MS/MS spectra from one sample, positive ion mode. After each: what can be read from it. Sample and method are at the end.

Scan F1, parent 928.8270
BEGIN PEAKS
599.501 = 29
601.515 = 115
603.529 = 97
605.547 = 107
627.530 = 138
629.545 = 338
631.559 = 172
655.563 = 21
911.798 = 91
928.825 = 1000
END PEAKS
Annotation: The ion is best explained as C59H110NO6+. Eluted at 10.7 min.

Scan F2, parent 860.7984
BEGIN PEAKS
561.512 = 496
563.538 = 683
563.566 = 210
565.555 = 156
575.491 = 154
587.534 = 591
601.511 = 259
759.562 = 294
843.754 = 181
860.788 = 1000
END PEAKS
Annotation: Ion formula C55H106NO5+; adduct and structure open. Likely class: Glycerolipids. Eluted at 10.9 min.

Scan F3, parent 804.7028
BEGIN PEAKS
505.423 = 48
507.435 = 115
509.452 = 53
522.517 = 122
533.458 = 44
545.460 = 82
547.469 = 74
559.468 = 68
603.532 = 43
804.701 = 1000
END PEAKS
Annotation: Peaks explained: 547.469 C35H63O4+, 545.460 C35H61O4+. Formula only (level 4): ion C50H94NO6+; adduct uncertain. Eluted at 9.8 min.

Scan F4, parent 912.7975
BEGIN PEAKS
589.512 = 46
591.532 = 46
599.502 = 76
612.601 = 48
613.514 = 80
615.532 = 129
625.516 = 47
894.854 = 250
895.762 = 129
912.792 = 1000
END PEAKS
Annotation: Level 4: C58H106NO6+. Eluted at 10.4 min.

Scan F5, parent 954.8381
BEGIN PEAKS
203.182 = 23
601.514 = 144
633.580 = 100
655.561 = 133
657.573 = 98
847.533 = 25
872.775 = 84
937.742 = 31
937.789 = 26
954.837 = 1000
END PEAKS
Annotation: Precursor ion composition C61H112NO6+; no structure assigned. Eluted at 10.9 min.

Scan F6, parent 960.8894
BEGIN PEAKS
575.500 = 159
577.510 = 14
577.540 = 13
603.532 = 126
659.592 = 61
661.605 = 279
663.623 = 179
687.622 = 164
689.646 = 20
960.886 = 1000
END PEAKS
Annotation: Assigned ions: 689.646 C45H85O4+, 603.532 C39H71O4+, 575.500 C37H67O4+. Level 4: C61H118NO6+. Eluted at 11.4 min.

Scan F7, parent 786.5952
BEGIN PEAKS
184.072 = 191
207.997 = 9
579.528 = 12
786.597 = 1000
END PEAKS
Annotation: Ion formula C44H85NO8P+; adduct and structure open. Likely class: Glycerophospholipids. Eluted at 17.9 min.

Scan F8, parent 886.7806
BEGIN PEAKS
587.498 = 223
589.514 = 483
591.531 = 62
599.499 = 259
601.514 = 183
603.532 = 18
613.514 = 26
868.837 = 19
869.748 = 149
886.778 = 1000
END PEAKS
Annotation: Formula only (level 4): ion C56H104NO6+; adduct uncertain. Eluted at 10.4 min.

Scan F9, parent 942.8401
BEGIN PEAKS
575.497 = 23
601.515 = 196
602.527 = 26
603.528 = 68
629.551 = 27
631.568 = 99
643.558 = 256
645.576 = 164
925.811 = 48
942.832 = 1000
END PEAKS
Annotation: Fragment formulas: 631.568 C41H75O4+, 629.551 C41H73O4+. Formula only (level 4): ion C60H112NO6+; adduct uncertain. Eluted at 10.9 min.

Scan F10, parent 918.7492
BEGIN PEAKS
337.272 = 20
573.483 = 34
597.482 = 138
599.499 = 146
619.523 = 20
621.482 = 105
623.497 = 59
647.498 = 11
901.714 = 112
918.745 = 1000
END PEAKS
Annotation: Formula only (level 4): ion C59H100NO6+; adduct uncertain. Eluted at 9.9 min.

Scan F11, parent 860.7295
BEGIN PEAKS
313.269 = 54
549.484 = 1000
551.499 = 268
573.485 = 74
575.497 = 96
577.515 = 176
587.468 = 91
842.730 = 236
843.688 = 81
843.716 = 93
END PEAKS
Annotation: Likely formula C53H94O7 ([M+NH4]+, ion C53H98NO7+). Eluted at 9.8 min.

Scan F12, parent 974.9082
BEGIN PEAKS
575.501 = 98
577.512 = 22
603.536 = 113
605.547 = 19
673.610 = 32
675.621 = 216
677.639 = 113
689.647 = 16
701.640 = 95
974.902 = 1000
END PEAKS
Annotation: Main product ions: 701.640 C46H85O4+, 603.536 C39H71O4+, 575.501 C37H67O4+. The ion is best explained as C62H120NO6+. Eluted at 11.5 min.

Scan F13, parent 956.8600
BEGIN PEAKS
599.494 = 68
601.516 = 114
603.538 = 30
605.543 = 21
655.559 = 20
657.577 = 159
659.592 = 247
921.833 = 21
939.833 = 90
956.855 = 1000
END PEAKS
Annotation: Level 4: C61H114NO6+. Eluted at 11.0 min.

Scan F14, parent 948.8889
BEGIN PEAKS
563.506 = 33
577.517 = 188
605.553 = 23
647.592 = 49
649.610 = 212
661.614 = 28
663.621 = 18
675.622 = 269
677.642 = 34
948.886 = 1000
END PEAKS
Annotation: Level 3: TG 57:1 | C60H114O6 | [M+NH4]+. Eluted at 11.5 min.

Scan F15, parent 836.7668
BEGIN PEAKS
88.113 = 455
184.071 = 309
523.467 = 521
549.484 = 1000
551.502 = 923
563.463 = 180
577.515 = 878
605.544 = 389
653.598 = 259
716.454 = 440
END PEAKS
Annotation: Precursor ion composition C52H102NO6+; no structure assigned. Eluted at 9.9 min.

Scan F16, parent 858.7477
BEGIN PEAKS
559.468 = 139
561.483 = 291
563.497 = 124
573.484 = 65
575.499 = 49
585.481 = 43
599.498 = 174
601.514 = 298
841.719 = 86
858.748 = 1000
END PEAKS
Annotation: The ion is best explained as C54H100NO6+. Eluted at 10.2 min.

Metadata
Organism or sample type: Homo sapiens
Clinical group: control
Material: plasma
Dataset: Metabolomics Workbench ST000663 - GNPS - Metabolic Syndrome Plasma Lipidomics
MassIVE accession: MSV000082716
